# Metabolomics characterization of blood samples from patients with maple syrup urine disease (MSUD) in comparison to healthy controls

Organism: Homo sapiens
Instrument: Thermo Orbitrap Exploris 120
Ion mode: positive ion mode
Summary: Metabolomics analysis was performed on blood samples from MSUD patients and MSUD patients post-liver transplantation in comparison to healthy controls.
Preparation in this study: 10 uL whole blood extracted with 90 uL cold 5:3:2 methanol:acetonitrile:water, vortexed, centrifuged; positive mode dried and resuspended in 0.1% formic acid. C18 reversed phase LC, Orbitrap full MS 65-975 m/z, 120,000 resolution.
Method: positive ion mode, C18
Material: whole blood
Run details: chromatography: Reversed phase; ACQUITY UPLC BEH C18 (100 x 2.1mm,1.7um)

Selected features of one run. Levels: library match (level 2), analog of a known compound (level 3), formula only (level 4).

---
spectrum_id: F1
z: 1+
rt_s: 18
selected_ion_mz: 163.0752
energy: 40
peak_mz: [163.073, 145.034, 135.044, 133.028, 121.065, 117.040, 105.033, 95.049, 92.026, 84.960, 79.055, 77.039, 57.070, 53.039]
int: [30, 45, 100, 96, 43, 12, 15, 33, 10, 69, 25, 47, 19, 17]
annotation: [null, null, "C8H7O2+", "C8H5O2+", "C8H9O+", null, "C7H5O+", "C6H7O+", "C6H4O+•", null, "C6H7+", "C6H5+", null, "C4H5+"]
Interpretation: The ion is C10H11O2+. Estimated probability 0.99.
Ranked candidates for C10H12O3 [M+H-H2O]+: Ethyl 4-methoxybenzoate, CCOC(=O)c1ccc(OC)cc1 20%; something else 80%

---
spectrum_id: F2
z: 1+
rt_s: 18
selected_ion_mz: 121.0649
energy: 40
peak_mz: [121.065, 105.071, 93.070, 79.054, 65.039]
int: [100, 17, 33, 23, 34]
annotation: ["precursor", null, "C7H9+", "C6H7+", "C5H5+"]
Interpretation: The ion is C8H9O+. Estimated probability 0.93.

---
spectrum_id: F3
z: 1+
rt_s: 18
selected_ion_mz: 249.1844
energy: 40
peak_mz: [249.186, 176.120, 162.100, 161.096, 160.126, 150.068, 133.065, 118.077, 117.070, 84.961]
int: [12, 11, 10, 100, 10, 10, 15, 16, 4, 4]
annotation: ["precursor", "C12H16O+•", null, "C11H13O+", null, "C9H10O2+•", "C9H9O+", "C9H10+•", "C9H9+", null]
Interpretation: The ion is C16H25O2+. Estimated probability 0.98.

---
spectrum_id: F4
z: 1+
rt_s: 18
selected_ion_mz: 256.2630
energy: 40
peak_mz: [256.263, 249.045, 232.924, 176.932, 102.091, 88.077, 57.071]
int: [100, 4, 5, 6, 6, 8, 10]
annotation: ["precursor", null, null, null, "C5H12NO+", "C4H10NO+", "C4H9+"]
Interpretation: The ion is C16H34NO+. Estimated probability 0.96.
Ranked candidates for C16H33NO [M+H]+: 4-Dodecylmorpholine, CCCCCCCCCCCCN1CCOCC1 31%; Palmitamide, CCCCCCCCCCCCCCCC(N)=O 10%; something else 59%

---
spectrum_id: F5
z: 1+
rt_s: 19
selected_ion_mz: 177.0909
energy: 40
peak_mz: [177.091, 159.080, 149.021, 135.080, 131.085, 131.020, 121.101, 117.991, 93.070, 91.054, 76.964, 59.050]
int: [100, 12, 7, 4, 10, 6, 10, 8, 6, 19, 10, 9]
annotation: ["precursor", "C11H11O+", null, "C9H11O+", "C10H11+", null, "C9H13+", null, "C7H9+", "C7H7+", null, "C3H7O+"]
Interpretation: The ion is C11H13O2+. Estimated probability 0.97.
Ranked candidates for C11H12O2 [M+H]+: Allyl phenylacetate, C=CCOC(=O)Cc1ccccc1 21%; something else 79%

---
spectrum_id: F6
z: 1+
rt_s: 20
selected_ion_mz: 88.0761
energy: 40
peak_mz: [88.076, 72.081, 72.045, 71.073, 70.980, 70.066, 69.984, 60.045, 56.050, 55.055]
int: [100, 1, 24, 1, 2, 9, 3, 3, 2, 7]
annotation: ["precursor", null, "C3H6NO+", null, null, "C4H8N+", null, "C2H6NO+", "C3H6N+", null]
Interpretation: The ion is C4H10NO+. Estimated probability 0.92.
Ranked candidates for C4H9NO [M+H]+: Isobutyramide, CC(C)C(N)=O 34%; Dimethylacetamide, CC(=O)N(C)C 17%; Butyramide, CCCC(N)=O 13%; 2-amino-2-methylcyclopropan-1-ol, CC1(N)CC1O 4%; butanal oxime, CCCC=NO 4%; something else 28%

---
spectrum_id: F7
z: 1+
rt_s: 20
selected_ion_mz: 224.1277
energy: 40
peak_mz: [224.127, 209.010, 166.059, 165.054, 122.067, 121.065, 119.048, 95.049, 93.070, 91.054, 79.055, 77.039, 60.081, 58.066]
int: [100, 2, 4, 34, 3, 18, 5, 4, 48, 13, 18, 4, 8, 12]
annotation: ["precursor", null, null, "C9H9O3+", null, "C8H9O+", null, "C6H7O+", "C7H9+", "C7H7+", "C6H7+", "C6H5+", "C3H10N+", "C3H8N+"]
Interpretation: The ion is C12H18NO3+. Estimated probability 1.00.
Ranked candidates for C12H18NO3 [M]+: tyrosine betaine, C[N+](C)(C)C(Cc1ccc(O)cc1)C(=O)O 10%; C[N+](C)(C)CC(OC(=O)O)c1ccccc1 (in silico) 5%; something else 85%

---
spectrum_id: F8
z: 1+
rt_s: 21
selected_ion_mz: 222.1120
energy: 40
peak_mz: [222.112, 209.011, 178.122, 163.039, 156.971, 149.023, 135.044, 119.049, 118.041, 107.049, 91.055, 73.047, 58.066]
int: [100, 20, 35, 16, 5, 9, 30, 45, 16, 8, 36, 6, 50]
annotation: ["precursor", null, null, "C9H7O3+", null, "C8H5O3+", "C8H7O2+", "C8H7O+", "C8H6O+•", "C7H7O+", "C7H7+", null, "C3H8N+"]
Interpretation: The ion is C12H16NO3+. Estimated probability 1.00.
Ranked candidates for C12H16NO3 [M]+: C[N+](C)(C)CC(=O)c1ccc(C(=O)O)cc1 (in silico) 14%; C[N+](C)(C)C(C(=O)O)C(=O)c1ccccc1 (in silico) 3%; something else 83%

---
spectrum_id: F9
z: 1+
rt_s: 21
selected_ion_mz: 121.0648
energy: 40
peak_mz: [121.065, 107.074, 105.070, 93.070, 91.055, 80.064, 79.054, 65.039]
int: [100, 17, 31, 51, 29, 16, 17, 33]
annotation: ["precursor", null, null, "C7H9+", "C7H7+", null, "C6H7+", "C5H5+"]
Interpretation: The ion is C8H9O+. Estimated probability 0.98.

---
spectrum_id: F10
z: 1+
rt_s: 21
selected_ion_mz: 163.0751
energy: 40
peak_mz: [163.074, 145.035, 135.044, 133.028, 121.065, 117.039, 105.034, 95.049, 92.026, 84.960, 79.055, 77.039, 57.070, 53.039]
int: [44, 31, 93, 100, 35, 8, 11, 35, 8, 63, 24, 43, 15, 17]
annotation: ["precursor", null, "C8H7O2+", "C8H5O2+", "C8H9O+", null, "C7H5O+", "C6H7O+", null, null, "C6H7+", "C6H5+", null, "C4H5+"]
Interpretation: The ion is C10H11O2+. Estimated probability 0.99.
Ranked candidates for C10H12O3 [M+H-H2O]+: Ethyl 4-methoxybenzoate, CCOC(=O)c1ccc(OC)cc1 20%; something else 80%

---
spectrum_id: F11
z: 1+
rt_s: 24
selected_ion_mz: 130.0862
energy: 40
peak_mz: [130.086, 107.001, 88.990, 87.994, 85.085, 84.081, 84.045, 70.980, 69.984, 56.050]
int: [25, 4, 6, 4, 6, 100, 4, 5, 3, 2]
annotation: ["precursor", null, null, null, null, "C5H10N+", null, null, null, null]
Interpretation: Ion C6H12NO2+, likely [M+H]+ of C6H11NO2; structure open. Class: Carboxylic acids and derivatives. Estimated probability 0.92.
Ranked candidates for C6H11NO2 [M+H]+: Pipecolic acid, O=C(O)C1CCCCN1 12%; cycloleucine, NC1(C(=O)O)CCCC1 5%; 2-iminohexanoic acid, CCCCC(=N)C(=O)O 3%; something else 80%

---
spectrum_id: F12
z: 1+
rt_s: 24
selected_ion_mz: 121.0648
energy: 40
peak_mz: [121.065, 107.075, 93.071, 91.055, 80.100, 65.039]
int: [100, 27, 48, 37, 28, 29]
annotation: ["precursor", null, "C7H9+", "C7H7+", null, "C5H5+"]
Interpretation: The ion is C8H9O+. Estimated probability 1.00.

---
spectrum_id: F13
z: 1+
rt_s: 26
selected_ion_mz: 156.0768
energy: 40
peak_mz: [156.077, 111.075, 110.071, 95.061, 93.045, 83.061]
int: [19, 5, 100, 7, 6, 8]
annotation: ["precursor", null, "C5H8N3+ histidine immonium", "C5H7N2+", "C5H5N2+", "C4H7N2+ from *Cc1cnc[nH]1"]
Interpretation: histidine, C6H9N3O2, [M+H]+, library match (level 2). SMILES c1ncc(CC(N)C(=O)O)[nH]1. (Organic acids and derivatives / Carboxylic acids and derivatives)

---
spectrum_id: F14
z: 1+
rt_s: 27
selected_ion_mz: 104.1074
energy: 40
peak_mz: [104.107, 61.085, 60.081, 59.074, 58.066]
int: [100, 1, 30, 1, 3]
annotation: ["precursor", null, "C3H10N+ protonated trimethylamine", null, "C3H8N+ dimethyliminium"]
Interpretation: Choline, C[N+](C)(C)CCO; C5H14NO, [M]+. No standard was run. Class: Organonitrogen compounds. Estimated probability 0.93.
Ranked candidates for C5H14NO [M]+: Choline, C[N+](C)(C)CCO 93%; something else 7%

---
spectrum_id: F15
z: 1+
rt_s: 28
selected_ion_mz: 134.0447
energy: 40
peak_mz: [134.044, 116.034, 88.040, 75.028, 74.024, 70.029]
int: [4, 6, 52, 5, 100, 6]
annotation: ["precursor", "C4H6NO3+", "C3H6NO2+", null, "C2H4NO2+", "C3H4NO+"]
Interpretation: Aspartic acid, NC(CC(=O)O)C(=O)O; C4H7NO4, [M+H]+. No standard was run. Class: Carboxylic acids and derivatives. Estimated probability 0.97.
Ranked candidates for C4H7NO4 [M+H]+: Aspartic acid, NC(CC(=O)O)C(=O)O 97%; something else 3%

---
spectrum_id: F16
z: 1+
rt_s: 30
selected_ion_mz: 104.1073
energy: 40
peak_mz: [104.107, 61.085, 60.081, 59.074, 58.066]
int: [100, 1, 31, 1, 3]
annotation: ["precursor", null, "C3H10N+", null, "C3H8N+"]
Interpretation: The ion is C5H14NO+. Class: Organonitrogen compounds. Possibly formed in the source. Estimated probability 1.00.

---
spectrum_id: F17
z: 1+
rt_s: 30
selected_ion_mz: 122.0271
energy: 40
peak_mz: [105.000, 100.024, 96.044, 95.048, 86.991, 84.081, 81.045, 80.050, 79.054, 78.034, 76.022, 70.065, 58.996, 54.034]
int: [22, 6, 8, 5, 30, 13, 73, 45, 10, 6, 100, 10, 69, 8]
annotation: ["C3H5O2S+", null, null, null, "C3H3OS+", null, null, null, null, null, "C2H6NS+", null, "C2H3S+", "C3H4N+"]
Interpretation: Cysteine, NC(CS)C(=O)O; C3H7NO2S, [M+H]+. No standard was run. Class: Carboxylic acids and derivatives. Estimated probability 0.93.
Ranked candidates for C3H7NO2S [M+H]+: Cysteine, NC(CS)C(=O)O 93%; something else 7%

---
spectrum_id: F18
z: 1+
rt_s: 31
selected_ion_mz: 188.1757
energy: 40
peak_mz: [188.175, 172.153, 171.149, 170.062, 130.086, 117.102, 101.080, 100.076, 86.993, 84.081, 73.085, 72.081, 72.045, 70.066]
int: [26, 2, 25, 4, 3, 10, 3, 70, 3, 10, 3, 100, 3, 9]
annotation: ["precursor", null, "C9H19N2O+", null, null, "C5H13N2O+ from *NCCCNC(C)=O", null, "C5H10NO+ from *CCCNC(C)=O", null, "C5H10N+", null, "C4H10N+ from *CCCCN", "C3H6NO+", "C4H8N+"]
Interpretation: Level 2: N1-Acetylspermidine | C9H21N3O | [M+H]+ | C(CNCCCCN)CNC(C)=O Isomers are not excluded. Compound class: Carboximidic acids and derivatives.

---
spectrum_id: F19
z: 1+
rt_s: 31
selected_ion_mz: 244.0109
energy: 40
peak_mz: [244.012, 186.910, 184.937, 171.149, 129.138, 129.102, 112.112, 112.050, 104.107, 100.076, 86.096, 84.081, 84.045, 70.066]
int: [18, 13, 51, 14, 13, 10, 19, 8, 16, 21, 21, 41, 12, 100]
annotation: ["precursor", null, "C2H4KNaO4P+", null, null, null, null, null, null, "C5H10NO+", "C5H12N+", "C5H10N+", "C4H6NO+", "C4H8N+"]
Interpretation: The ion is C5H13KNNaO4P+. Another ion of the same compound would help confirm this. Estimated probability 0.97.

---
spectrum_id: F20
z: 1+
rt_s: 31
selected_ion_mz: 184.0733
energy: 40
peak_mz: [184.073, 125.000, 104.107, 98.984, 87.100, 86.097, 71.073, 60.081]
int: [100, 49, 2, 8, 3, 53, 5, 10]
annotation: ["precursor", "C2H6O4P+", "C5H14NO+", "H4O4P+", null, "C5H12N+", null, "C3H10N+"]
Interpretation: The ion is C5H15NO4P+. Estimated probability 1.00.

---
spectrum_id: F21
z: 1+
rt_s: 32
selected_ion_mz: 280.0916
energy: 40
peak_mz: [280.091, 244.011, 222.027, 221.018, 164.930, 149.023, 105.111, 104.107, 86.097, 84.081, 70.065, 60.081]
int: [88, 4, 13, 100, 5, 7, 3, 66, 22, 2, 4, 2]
annotation: ["precursor", null, null, "C5H11NaO6P+ from *CCOP(=O)([O-])OCC(O)CO", null, null, null, "C5H14NO+ choline", "C5H12N+", null, null, "C3H10N+ protonated trimethylamine"]
Interpretation: C8H20NO6P, seen as [M+Na]+. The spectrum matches Glycero-3-phosphocholine, C[N+](C)(C)CCOP(=O)([O-])OCC(O)CO (MSI level 2). Isomers are not excluded. Class: Lipids and lipid-like molecules > Glycerophospholipids.

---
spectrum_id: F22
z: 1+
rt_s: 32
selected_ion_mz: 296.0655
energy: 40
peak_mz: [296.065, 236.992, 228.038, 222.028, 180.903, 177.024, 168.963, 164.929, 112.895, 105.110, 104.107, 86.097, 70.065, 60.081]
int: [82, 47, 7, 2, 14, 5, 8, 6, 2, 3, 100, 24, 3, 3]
annotation: ["precursor", "C5H11KO6P+ from *CCOP(=O)([O-])OCC(O)CO", null, null, null, null, null, null, null, null, "C5H14NO+ choline", "C5H12N+", null, null]
Interpretation: Glycero-3-phosphocholine, C[N+](C)(C)CCOP(=O)([O-])OCC(O)CO; C8H20NO6P, [M+K]+. No standard was run. Class: Glycerophospholipids. Estimated probability 0.92.
Ranked candidates for C8H20NO6P [M+K]+: Glycero-3-phosphocholine, C[N+](C)(C)CCOP(=O)([O-])OCC(O)CO 92%; something else 8%

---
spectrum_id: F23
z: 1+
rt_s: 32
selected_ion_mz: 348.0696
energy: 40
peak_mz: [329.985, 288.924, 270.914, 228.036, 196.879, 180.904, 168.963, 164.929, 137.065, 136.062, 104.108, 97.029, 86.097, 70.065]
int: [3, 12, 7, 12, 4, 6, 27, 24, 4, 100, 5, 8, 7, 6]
annotation: [null, null, null, null, null, null, null, null, null, null, null, "C5H5O2+", "C5H12N+", "C4H8N+"]
Interpretation: The ion is C10H15N5O7P+. Estimated probability 0.97.
Ranked candidates for C10H14N5O7P [M+H]+: adenosine 5'-monophosphate, Nc1ncnc2c1ncn2C1OC(COP(=O)(O)O)C(O)C1O 28%; 2'-Adenylic acid, Nc1ncnc2c1ncn2C1OC(CO)C(O)C1OP(=O)(O)O 7%; Alpha-adenosine monophosphate, Nc1ncnc2ncn(C3OC(COP(=O)(O)O)C(O)C3O)c12 5%; 3'-AMP, Nc1ncnc2c1ncn2C1OC(CO)C(OP(=O)(O)O)C1O 4%; 7-(5-O-phosphono-ribofuranosyl)-7H-purin-2-amine, N=c1nc2ncn(C3OC(COP(=O)(O)O)C(O)C3O)c2c[nH]1 3%; something else 53%

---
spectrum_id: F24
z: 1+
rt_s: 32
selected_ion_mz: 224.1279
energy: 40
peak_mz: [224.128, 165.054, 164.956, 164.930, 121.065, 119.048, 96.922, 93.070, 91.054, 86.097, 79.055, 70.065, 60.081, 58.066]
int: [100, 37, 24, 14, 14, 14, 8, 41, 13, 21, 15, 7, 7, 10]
annotation: ["precursor", "C9H9O3+", null, null, "C8H9O+", "C8H7O+", null, "C7H9+", "C7H7+", "C5H12N+", "C6H7+", "C4H8N+", "C3H10N+", "C3H8N+"]
Interpretation: The ion is C12H18NO3+. Estimated probability 1.00.
Ranked candidates for C12H18NO3 [M]+: tyrosine betaine, C[N+](C)(C)C(Cc1ccc(O)cc1)C(=O)O 10%; C[N+](C)(C)CC(OC(=O)O)c1ccccc1 (in silico) 5%; something else 85%

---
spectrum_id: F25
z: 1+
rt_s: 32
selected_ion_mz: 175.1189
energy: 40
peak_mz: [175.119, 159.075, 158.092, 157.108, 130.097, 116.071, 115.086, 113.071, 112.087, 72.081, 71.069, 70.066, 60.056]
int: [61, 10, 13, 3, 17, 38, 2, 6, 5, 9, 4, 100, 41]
annotation: ["precursor", null, "C6H12N3O2+", "C6H13N4O+", "C5H12N3O+", "C5H10NO2+ from *CCCC(N)C(=O)O", "C5H11N2O+", "C5H9N2O+", "C5H10N3+", "C4H10N+", null, "C4H8N+", null]
Interpretation: C6H14N4O2, seen as [M+H]+. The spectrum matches Arginine, N=C(N)NCCCC(N)C(=O)O (MSI level 2). Stereochemistry is not determined. Compound class: Organic acids and derivatives / Carboxylic acids and derivatives.

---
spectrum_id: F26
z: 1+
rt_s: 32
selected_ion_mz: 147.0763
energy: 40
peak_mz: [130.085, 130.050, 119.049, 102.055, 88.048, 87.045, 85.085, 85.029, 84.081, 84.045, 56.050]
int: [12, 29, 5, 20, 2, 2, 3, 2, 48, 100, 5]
annotation: [null, "C5H8NO3+", null, "C4H8NO2+", null, null, null, "C4H5O2+", null, "C4H6NO+", "C3H6N+"]
Interpretation: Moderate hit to Glutamine, N=C(O)CCC(N)C(=O)O; C5H10N2O3 as [M+H]+. The formula is firmer than the structure. Belongs to Carboxylic acids and derivatives.

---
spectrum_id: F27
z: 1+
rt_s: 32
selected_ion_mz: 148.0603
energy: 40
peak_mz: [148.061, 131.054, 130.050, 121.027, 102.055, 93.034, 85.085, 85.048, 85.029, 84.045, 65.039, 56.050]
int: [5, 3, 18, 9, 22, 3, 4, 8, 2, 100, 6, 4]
annotation: ["precursor", null, "C5H8NO3+", null, "C4H8NO2+", null, null, null, "C4H5O2+", "C4H6NO+", null, "C3H6N+"]
Interpretation: Level 2: glutamic acid | C5H9NO4 | [M+H]+ | NC(CCC(=O)O)C(=O)O Isomers are not excluded. Class: Organic acids and derivatives > Carboxylic acids and derivatives.

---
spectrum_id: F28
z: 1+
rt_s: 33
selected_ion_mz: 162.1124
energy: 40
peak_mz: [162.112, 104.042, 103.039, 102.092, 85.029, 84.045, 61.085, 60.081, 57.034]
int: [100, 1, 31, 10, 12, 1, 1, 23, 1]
annotation: ["precursor", null, "C4H7O3+", "C5H12NO+", "C4H5O2+", null, null, "C3H10N+", "C3H5O+"]
Interpretation: The ion is C7H16NO3+. Class: Organonitrogen compounds. Estimated probability 1.00.

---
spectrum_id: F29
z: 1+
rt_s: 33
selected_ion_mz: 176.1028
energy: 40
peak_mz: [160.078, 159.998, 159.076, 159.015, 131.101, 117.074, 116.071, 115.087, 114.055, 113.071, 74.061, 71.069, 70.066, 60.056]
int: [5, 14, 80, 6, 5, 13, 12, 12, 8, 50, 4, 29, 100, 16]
annotation: [null, null, null, null, null, null, "C5H10NO2+ from *CCCC(N)C(=O)O", "C5H11N2O+", "C5H8NO2+", "C5H9N2O+", null, null, "C4H8N+", null]
Interpretation: Level 2: Citrulline | C6H13N3O3 | [M+H]+ | C(N)(CCCNC(N)=O)C(=O)O. (Carboxylic acids and derivatives)

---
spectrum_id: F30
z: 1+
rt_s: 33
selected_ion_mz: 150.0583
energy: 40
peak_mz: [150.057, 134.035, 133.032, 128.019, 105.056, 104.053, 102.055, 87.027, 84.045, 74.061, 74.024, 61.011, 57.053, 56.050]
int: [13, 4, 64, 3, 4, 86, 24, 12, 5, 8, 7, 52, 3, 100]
annotation: ["precursor", null, "C5H9O2S+", null, null, "C4H10NS+", "C4H8NO2+", "C4H7S+", "C4H6NO+", "C3H8NO+", "C2H4NO2+", "C2H5S+", null, "C3H6N+"]
Interpretation: Putatively Methionine (C5H11NO2S, [M+H]+): CSCCC(N)C(=O)O. Compound class: Carboxylic acids and derivatives.

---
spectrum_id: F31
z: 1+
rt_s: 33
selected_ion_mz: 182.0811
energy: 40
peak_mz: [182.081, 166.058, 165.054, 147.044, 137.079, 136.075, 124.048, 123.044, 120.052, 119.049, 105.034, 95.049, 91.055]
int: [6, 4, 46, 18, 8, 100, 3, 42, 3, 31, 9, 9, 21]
annotation: ["precursor", null, "C9H9O3+", "C9H7O2+", null, "C8H10NO+", null, "C7H7O2+", null, "C8H7O+", "C7H5O+", "C6H7O+", "C7H7+"]
Interpretation: The ion is C9H12NO3+. Class: Carboxylic acids and derivatives. Estimated probability 1.00.

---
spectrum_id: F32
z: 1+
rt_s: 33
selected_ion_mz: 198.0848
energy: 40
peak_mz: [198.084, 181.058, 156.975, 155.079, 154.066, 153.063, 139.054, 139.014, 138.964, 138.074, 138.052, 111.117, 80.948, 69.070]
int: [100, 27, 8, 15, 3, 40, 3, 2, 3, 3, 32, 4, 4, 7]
annotation: ["precursor", "C6H10N2NaO3+", null, "C5H12N2NaO2+", null, "C5H10N2NaO2+", null, null, null, null, "C5H9NNaO2+", null, null, null]
Interpretation: Level 2: Citrulline | C6H13N3O3 | [M+Na]+ | NC(=O)NCCCC(N)C(=O)O. Class: Organic acids and derivatives / Carboxylic acids and derivatives.

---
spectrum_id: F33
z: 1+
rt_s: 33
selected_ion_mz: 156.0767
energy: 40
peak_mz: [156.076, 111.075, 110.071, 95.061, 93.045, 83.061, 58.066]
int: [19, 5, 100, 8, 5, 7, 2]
annotation: ["precursor", null, "C5H8N3+ histidine immonium", "C5H7N2+", "C5H5N2+", "C4H7N2+ from *Cc1cnc[nH]1", null]
Interpretation: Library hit: histidine; C6H9N3O2; [M+H]+; NC(Cc1cnc[nH]1)C(=O)O. A positional isomer or stereoisomer could give the same spectrum. Compound class: Organic acids and derivatives > Carboxylic acids and derivatives.
